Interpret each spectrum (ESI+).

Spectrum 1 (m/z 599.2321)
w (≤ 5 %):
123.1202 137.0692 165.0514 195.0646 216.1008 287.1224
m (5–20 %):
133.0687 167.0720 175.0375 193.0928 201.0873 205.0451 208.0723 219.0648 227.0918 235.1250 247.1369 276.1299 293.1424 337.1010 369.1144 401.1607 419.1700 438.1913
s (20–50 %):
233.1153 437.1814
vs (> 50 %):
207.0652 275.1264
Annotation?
Ion formula C28H39O14+; adduct and structure open. Estimated probability 0.94. Eluted at 185 s.
Annotated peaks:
- 437.1814: C22H29O9+
- 419.1700: C22H27O8+
- 401.1607: C22H25O7+
- 369.1144: C17H21O9+
- 275.1264: C16H19O4+
- 233.1153: C14H17O3+
- 227.0918: C11H15O5+
- 219.0648: C12H11O4+
- 207.0652: C11H11O4+
- 195.0646: C10H11O4+
- 175.0375: C10H7O3+

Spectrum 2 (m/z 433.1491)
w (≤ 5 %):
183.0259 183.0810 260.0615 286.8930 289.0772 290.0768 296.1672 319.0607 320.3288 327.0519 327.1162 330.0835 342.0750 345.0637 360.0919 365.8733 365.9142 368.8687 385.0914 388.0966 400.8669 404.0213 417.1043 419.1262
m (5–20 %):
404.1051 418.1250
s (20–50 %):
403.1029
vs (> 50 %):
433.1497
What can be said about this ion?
C22H25O9+; most likely C22H24O9 as [M+H]+. No structure assigned. Likely class: Flavonoids. Estimated probability 0.96. Eluted at 329 s.
Annotated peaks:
- 433.1497: precursor
- 403.1029: C20H19O9+ (loss of C2H6)
- 385.0914: C20H17O8+ (loss of C2H8O)
- 319.0607: C19H11O5+
- 183.0810: C13H11O+

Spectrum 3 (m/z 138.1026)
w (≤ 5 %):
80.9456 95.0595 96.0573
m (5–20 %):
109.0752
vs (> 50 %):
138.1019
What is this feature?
C7H12N3+; most likely C7H11N3 as [M+H]+. No structure assigned. Estimated probability 0.93. Eluted at 866 s.
Annotated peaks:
- 138.1019: precursor
- 109.0752: C6H9N2+ (loss of CH3N)
- 95.0595: C5H7N2+ (loss of C2H5N)
Possible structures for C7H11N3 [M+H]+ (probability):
- 5-[(2R,3S)-2-methylazetidin-3-yl]-1H-imidazole, CC1NCC1c1cnc[nH]1 0.47
- 2,4,5,6,7,8-hexahydroimidazo[4,5-d]azepine, C1N=C2CCNCCC2=N1 0.10
- 3-methyl-4,5,6,7-tetrahydro-3aH-pyrazolo[4,3-c]pyridine, CC1=NN=C2CCNCC12 0.05
- something else 0.38

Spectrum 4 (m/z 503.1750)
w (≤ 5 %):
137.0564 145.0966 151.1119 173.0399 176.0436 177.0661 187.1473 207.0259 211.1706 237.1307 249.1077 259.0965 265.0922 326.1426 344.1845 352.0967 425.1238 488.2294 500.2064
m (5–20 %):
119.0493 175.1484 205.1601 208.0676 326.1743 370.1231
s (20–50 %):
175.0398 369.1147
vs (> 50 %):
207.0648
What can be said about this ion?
C22H31O13+; most likely C22H30O13 as [M+H]+. No structure assigned. Estimated probability 0.91. Eluted at 145 s.
Annotated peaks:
- 369.1147: C17H21O9+
- 207.0648: C11H11O4+
- 205.1601: C14H21O+
- 175.1484: C13H19+
- 175.0398: C10H7O3+
- 151.1119: C10H15O+
- 119.0493: C8H7O+

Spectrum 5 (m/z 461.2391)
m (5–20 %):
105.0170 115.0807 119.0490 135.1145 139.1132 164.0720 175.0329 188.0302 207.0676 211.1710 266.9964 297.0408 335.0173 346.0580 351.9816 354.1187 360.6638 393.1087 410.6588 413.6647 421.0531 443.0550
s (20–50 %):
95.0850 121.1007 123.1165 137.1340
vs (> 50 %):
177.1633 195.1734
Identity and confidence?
Ion formula C22H37O10+; adduct and structure open. Estimated probability 0.92. Eluted at 195 s.
Annotated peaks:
- 195.1734: C13H23O+
- 177.1633: C13H21+
- 123.1165: C9H15+
- 121.1007: C9H13+
- 119.0490: C8H7O+
- 105.0170: C3H5O4+
- 95.0850: C7H11+

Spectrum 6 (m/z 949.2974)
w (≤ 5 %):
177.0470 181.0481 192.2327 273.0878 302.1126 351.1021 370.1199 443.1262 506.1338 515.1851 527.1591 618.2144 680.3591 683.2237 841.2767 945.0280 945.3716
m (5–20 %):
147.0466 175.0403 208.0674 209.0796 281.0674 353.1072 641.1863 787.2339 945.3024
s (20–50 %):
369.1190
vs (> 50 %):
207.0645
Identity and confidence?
C44H53O23+; most likely C44H52O23 as [M+H]+. No structure assigned. Estimated probability 0.91. Eluted at 181 s.
Annotated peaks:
- 787.2339: C34H43O21+
- 369.1190: C17H21O9+
- 353.1072: C13H21O11+
- 351.1021: C24H15O3+
- 281.0674: C13H13O7+
- 209.0796: C11H13O4+
- 207.0645: C11H11O4+
- 175.0403: C10H7O3+

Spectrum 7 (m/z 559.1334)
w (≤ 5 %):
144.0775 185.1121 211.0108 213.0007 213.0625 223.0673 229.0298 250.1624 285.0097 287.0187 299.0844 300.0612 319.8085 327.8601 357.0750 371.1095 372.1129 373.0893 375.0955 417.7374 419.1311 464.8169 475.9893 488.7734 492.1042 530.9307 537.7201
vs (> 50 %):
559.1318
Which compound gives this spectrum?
Not annotated. Eluted at 611 s.

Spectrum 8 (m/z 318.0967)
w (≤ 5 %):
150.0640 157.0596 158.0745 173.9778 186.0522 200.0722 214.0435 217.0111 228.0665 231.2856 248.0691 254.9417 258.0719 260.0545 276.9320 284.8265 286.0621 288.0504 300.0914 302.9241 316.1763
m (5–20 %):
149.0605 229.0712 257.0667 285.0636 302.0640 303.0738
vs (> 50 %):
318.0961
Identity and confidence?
C16H16NO6+; most likely C16H15NO6 as [M+H]+. No structure assigned. Likely class: Quinolines and derivatives. Estimated probability 0.99. Eluted at 261 s.
Annotated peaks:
- 318.0961: precursor
- 302.0640: C15H12NO6+ (loss of CH4)
- 288.0504: C14H10NO6+ (loss of C2H6)
- 260.0545: C13H10NO5+ (loss of C3H6O)
- 229.0712: C10H13O6+ (loss of C6H3N)
- 228.0665: C13H10NO3+ (loss of C3H6O3)
- 200.0722: C12H10NO2+
- 149.0605: C9H9O2+

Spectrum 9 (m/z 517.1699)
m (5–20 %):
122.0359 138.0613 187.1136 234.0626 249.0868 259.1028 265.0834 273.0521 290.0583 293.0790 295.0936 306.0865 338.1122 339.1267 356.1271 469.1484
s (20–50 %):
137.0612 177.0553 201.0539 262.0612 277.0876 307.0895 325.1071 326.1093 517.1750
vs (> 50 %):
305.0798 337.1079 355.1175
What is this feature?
Ion formula C26H29O11+; adduct and structure open. Likely class: 2-arylbenzofuran flavonoids. Estimated probability 0.99. Eluted at 211 s.
Annotated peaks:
- 517.1750: precursor
- 469.1484: C25H25O9+ (loss of CH4O2)
- 355.1175: C20H19O6+
- 337.1079: C20H17O5+
- 325.1071: C19H17O5+
- 305.0798: C19H13O4+
- 295.0936: C18H15O4+
- 293.0790: C18H13O4+
- 277.0876: C18H13O3+
- 265.0834: C17H13O3+
- 259.1028: C8H19O9+
- 201.0539: C12H9O3+
- 177.0553: C10H9O3+

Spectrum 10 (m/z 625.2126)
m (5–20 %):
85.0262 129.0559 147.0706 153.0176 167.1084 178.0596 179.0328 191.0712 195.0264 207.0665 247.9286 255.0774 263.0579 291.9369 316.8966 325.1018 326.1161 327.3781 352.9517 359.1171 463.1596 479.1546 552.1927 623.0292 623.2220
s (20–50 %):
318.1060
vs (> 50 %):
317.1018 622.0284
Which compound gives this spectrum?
Ion formula C29H37O15+; adduct and structure open. Likely class: Flavonoids. Estimated probability 0.99. Eluted at 189 s.
Annotated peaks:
- 479.1546: C23H27O11+
- 463.1596: C23H27O10+
- 359.1171: C12H23O12+
- 317.1018: C17H17O6+
- 207.0665: C11H11O4+
- 191.0712: C11H11O3+
- 179.0328: C9H7O4+
- 153.0176: C7H5O4+
- 129.0559: C6H9O3+
Possible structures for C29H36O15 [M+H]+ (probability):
- Methyl hesperidin, COc1ccc(C2CC(=O)c3c(O)cc(OC4OC(COC5OC(C)C(O)C(O)C5O)C(O)C(O)C4O)cc3O2)cc1OC 0.17
- Hesperidin methylchalcone, COc1ccc(C=CC(=O)c2c(O)cc(OC3OC(COC4OC(C)C(O)C(O)C4O)C(O)C(O)C3O)cc2OC)cc1O 0.05
- something else 0.78

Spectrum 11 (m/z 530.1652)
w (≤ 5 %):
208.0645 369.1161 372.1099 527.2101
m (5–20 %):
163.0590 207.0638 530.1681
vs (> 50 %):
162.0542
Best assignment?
Ion formula C26H28NO11+; adduct and structure open. Estimated probability 0.99. Eluted at 195 s.
Annotated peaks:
- 530.1681: precursor
- 207.0638: C11H11O4+
- 162.0542: C9H8NO2+

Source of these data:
Species: Citrus sinensis
MS platform: maXis 4G
Preparation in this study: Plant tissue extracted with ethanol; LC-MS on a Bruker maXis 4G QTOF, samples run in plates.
Hlb disease rating: 3.5
Strain: Parson Brown
Health: Sick
Material: Budwood
Genotype: rootstock: Sour Orange
Study: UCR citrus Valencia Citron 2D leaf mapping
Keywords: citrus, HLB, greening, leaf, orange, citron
